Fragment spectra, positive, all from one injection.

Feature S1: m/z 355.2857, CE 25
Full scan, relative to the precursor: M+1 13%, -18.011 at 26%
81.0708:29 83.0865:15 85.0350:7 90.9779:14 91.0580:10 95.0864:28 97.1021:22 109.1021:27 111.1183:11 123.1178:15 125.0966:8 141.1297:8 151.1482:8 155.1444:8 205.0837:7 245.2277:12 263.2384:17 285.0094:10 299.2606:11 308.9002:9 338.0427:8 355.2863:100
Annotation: Ion formula C21H39O4+; adduct and structure open. Eluted at 13.9 min.
Peaks: 81.0708 C6H9+; 83.0865 C6H11+; 95.0864 C7H11+; 97.1021 C7H13+; 109.1021 C8H13+; 111.1183 C8H15+; 123.1178 C9H15+; 125.0966 C8H13O+; 155.1444 C10H19O+; 245.2277 C18H29+; 263.2384 C18H31O+; 299.2606 C18H35O3+; 355.2863 precursor

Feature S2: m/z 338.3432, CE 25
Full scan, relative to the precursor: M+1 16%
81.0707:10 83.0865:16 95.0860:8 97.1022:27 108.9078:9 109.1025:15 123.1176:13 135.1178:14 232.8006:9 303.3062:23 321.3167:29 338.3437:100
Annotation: Ion formula C22H44NO+; adduct and structure open. Class: Fatty Acyls. Eluted at 13.9 min.
Peaks: 81.0707 C6H9+; 83.0865 C6H11+; 95.0860 C7H11+; 97.1022 C7H13+; 109.1025 C8H13+; 123.1176 C9H15+; 135.1178 C10H15+; 303.3062 C22H39+; 321.3167 C22H41O+; 338.3437 precursor

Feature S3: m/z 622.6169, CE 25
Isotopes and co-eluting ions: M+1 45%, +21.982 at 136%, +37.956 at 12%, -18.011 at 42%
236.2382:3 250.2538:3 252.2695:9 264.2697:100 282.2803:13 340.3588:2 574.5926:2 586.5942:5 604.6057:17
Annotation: Level 3: Cer 18:1;O2/22:0 | C40H79NO3 | [M+H]+. Eluted at 13.9 min.
Peaks: 604.6057 C40H78NO2+

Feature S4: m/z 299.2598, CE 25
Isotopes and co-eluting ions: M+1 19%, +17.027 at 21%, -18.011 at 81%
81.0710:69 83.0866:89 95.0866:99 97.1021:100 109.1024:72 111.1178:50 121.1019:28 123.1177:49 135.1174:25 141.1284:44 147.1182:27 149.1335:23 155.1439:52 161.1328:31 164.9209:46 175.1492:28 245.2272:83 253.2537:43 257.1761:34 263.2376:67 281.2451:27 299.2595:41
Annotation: Ion formula C18H35O3+; adduct and structure open. Eluted at 14.0 min.
Peaks: 81.0710 C6H9+; 83.0866 C6H11+; 95.0866 C7H11+; 97.1021 C7H13+; 109.1024 C8H13+; 111.1178 C8H15+; 121.1019 C9H13+; 123.1177 C9H15+; 135.1174 C10H15+; 141.1284 C9H17O+; 147.1182 C11H15+; 149.1335 C11H17+; 155.1439 C10H19O+; 299.2595 precursor

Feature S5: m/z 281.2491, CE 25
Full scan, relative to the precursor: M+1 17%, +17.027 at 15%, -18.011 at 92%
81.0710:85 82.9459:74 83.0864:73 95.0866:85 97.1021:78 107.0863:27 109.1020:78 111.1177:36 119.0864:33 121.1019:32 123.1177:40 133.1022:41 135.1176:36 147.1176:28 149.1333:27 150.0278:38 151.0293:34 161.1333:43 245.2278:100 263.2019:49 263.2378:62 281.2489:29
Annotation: Ion formula C18H33O2+; adduct and structure open. Class: Fatty Acyls. Eluted at 14.0 min.
Peaks: 81.0710 C6H9+; 83.0864 C6H11+; 95.0866 C7H11+; 97.1021 C7H13+; 107.0863 C8H11+; 109.1020 C8H13+; 111.1177 C8H15+; 119.0864 C9H11+; 121.1019 C9H13+; 123.1177 C9H15+; 133.1022 C10H13+; 135.1176 C10H15+; 147.1176 C11H15+; 149.1333 C11H17+; 245.2278 C18H29+; 281.2489 precursor

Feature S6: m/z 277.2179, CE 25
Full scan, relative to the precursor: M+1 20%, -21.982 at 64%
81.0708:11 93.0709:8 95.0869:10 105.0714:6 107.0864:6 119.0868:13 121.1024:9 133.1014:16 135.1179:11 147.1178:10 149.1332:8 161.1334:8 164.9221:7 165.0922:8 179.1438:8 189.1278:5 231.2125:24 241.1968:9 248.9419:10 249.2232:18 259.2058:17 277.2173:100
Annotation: Ion formula C18H29O2+; adduct and structure open. Eluted at 14.0 min.
Peaks: 81.0708 C6H9+; 93.0709 C7H9+; 95.0869 C7H11+; 105.0714 C8H9+; 107.0864 C8H11+; 119.0868 C9H11+; 121.1024 C9H13+; 133.1014 C10H13+; 135.1179 C10H15+; 147.1178 C11H15+; 149.1332 C11H17+; 161.1334 C12H17+; 165.0922 C10H13O2+; 179.1438 C12H19O+; 231.2125 C17H27+; 241.1968 C18H25+; 249.2232 C17H29O+; 277.2173 precursor

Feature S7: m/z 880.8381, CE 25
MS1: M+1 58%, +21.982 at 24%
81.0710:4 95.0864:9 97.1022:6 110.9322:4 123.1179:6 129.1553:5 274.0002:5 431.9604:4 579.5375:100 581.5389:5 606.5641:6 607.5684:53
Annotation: [M+NH4]+ of TG 52:0, C55H106O6 (rule-based lipid annotation). Eluted at 14.0 min.
Peaks: 95.0864 C7H11+; 97.1022 C7H13+; 123.1179 C9H15+; 579.5375 C37H71O4+

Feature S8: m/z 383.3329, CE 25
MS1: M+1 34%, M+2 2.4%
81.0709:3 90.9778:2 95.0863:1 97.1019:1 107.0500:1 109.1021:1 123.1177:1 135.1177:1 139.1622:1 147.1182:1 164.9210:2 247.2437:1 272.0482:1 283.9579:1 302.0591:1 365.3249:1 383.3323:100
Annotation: Ion formula C27H43O+; adduct and structure open. Class: Steroids and steroid derivatives. Eluted at 14.0 min.
Ranked candidates: 3,5-cholestadien-7-one, CC(C)CCCC(C)C1CCC2C3C(=O)C=C4C=CCCC4(C)C3CCC12C as [M+H]+: 20%; CC(C)CCCC(C)C1CCC2C3=CC=C4CC(=O)CCC4(C)C3CCC21C as [M+H]+: 12%; 7-Oxocholesterol, CC(C)CCCC(C)C1CCC2C3C(=O)C=C4CC(O)CCC4(C)C3CCC12C as [M+H-H2O]+: 6%; CC(C)CCCC(C)C1CCC2C3C(C=O)=C4C=CCCC4(C)C3CCC12C as [M+H]+: 5%; CC(C)CCCC(C)C1CCC2C3CC(=O)C4=CC=CCC4(C)C3CCC12C as [M+H]+: 3%; something else: 54%
Peaks: 81.0709 C6H9+; 95.0863 C7H11+; 97.1019 C7H13+; 107.0500 C7H7O+; 109.1021 C8H13+; 123.1177 C9H15+; 135.1177 C10H15+; 147.1182 C11H15+; 247.2437 C18H31+; 383.3323 precursor

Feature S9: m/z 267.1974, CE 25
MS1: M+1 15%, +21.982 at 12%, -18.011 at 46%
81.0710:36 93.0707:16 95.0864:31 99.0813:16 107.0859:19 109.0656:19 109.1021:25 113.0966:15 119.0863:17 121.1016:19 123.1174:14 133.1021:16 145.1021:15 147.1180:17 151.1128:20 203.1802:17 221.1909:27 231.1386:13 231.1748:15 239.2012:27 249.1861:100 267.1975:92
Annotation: Ion formula C16H27O3+; adduct and structure open. Eluted at 14.1 min.
Peaks: 81.0710 C6H9+; 93.0707 C7H9+; 95.0864 C7H11+; 99.0813 C6H11O+; 107.0859 C8H11+; 109.0656 C7H9O+; 109.1021 C8H13+; 113.0966 C7H13O+; 119.0863 C9H11+; 121.1016 C9H13+; 123.1174 C9H15+; 133.1021 C10H13+; 145.1021 C11H13+; 147.1180 C11H15+; 151.1128 C10H15O+; 203.1802 C15H23+; 221.1909 C15H25O+; 249.1861 C16H25O2+; 267.1975 precursor

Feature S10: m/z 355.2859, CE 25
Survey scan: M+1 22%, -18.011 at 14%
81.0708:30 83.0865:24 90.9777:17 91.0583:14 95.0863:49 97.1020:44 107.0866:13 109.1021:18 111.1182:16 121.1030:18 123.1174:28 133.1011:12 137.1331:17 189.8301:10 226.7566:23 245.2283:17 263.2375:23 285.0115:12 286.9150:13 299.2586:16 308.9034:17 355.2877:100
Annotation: Ion formula C21H39O4+; adduct and structure open. Eluted at 14.1 min.
Peaks: 81.0708 C6H9+; 83.0865 C6H11+; 95.0863 C7H11+; 97.1020 C7H13+; 107.0866 C8H11+; 109.1021 C8H13+; 111.1182 C8H15+; 121.1030 C9H13+; 123.1174 C9H15+; 137.1331 C10H17+; 245.2283 C18H29+; 355.2877 precursor

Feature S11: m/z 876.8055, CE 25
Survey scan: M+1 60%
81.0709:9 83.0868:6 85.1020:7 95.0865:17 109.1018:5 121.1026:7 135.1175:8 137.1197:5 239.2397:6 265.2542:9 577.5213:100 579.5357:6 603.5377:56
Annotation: Lipid: TG 52:2 (C55H102O6, [M+NH4]+). Sum composition; the individual chains are not resolved. Eluted at 14.1 min.
Peaks: 81.0709 C6H9+; 83.0868 C6H11+; 85.1020 C6H13+; 95.0865 C7H11+; 109.1018 C8H13+; 121.1026 C9H13+; 135.1175 C10H15+; 239.2397 C16H31O+; 265.2542 C18H33O+; 603.5377 C39H71O4+

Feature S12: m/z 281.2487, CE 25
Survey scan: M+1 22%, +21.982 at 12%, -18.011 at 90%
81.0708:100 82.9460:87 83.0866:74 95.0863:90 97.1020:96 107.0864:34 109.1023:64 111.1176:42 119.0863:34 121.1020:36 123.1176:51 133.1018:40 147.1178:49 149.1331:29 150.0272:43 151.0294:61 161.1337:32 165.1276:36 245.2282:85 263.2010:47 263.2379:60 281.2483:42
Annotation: Ion formula C18H33O2+; adduct and structure open. Class: Fatty Acyls. Eluted at 14.1 min.
Peaks: 81.0708 C6H9+; 83.0866 C6H11+; 95.0863 C7H11+; 97.1020 C7H13+; 107.0864 C8H11+; 109.1023 C8H13+; 111.1176 C8H15+; 119.0863 C9H11+; 121.1020 C9H13+; 123.1176 C9H15+; 133.1018 C10H13+; 147.1178 C11H15+; 149.1331 C11H17+; 245.2282 C18H29+; 281.2483 precursor

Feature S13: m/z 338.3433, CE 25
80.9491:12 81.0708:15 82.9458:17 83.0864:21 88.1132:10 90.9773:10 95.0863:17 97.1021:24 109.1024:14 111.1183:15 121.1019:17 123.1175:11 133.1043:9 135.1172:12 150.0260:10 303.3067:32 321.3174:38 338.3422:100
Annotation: No annotation. Eluted at 14.1 min.

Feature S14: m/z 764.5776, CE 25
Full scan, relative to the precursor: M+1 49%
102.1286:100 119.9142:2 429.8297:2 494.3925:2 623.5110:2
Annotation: Unassigned. Eluted at 14.2 min.

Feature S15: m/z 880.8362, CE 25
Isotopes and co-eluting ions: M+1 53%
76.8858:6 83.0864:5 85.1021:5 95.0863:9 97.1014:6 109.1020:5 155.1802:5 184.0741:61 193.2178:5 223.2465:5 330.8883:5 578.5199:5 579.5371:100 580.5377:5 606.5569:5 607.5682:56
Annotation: [M+NH4]+ of TG 52:0, C55H106O6 (rule-based lipid annotation). Eluted at 14.2 min.
Peaks: 83.0864 C6H11+; 85.1021 C6H13+; 95.0863 C7H11+; 97.1014 C7H13+; 109.1020 C8H13+; 155.1802 C11H23+

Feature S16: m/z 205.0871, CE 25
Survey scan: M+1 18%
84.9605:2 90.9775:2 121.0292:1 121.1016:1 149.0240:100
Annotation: Ion formula C12H13O3+; adduct and structure open. Eluted at 14.2 min.
Ranked candidates for C12H14O4 [M+H-H2O]+: Diethyl phthalate, CCOC(=O)c1ccccc1C(=O)OCC: 27%; Monobutyl phthalate, CCCCOC(=O)c1ccccc1C(=O)O: 3%; something else: 70%
Peaks: 149.0240 C8H5O3+

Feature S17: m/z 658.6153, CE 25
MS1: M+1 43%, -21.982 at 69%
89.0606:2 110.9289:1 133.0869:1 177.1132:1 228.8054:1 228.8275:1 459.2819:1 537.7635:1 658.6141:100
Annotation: [M+Na]+ of Cer 41:1;O2, C41H81NO3. This ion alone may not settle the call. Eluted at 14.2 min.

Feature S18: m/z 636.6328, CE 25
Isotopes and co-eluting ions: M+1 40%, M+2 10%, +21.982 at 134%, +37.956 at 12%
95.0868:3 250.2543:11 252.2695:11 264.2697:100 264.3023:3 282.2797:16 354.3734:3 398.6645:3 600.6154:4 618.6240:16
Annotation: Fragments are those of a ceramide. Mass fits Cer 18:1;O2/23:0, C41H81NO3, as [M+H]+. Eluted at 14.2 min.
Peaks: 250.2543 C17H32N+; 618.6240 C41H80NO2+

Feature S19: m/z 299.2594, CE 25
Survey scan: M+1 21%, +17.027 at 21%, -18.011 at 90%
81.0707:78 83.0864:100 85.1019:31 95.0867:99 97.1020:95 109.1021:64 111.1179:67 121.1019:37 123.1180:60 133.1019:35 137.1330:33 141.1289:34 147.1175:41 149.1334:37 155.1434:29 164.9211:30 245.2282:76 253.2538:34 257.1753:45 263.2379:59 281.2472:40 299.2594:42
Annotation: Ion formula C18H35O3+; adduct and structure open. Eluted at 14.2 min.
Peaks: 81.0707 C6H9+; 83.0864 C6H11+; 85.1019 C6H13+; 95.0867 C7H11+; 97.1020 C7H13+; 109.1021 C8H13+; 111.1179 C8H15+; 121.1019 C9H13+; 123.1180 C9H15+; 133.1019 C10H13+; 137.1330 C10H17+; 141.1289 C9H17O+; 147.1175 C11H15+; 149.1334 C11H17+; 155.1434 C10H19O+; 245.2282 C18H29+; 253.2538 C17H33O+; 299.2594 precursor

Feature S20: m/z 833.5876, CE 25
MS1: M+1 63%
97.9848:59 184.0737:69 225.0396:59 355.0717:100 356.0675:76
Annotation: Unassigned. Eluted at 14.2 min.

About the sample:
Sample origin: Mus musculus
Mass spectrometer: Thermo Q Exactive Plus Orbitrap
Treatment: high-fat diet
Time: 16 weeks
Genotype: wild type
Method: positive mode, reversed phase C18
Material: liver
Run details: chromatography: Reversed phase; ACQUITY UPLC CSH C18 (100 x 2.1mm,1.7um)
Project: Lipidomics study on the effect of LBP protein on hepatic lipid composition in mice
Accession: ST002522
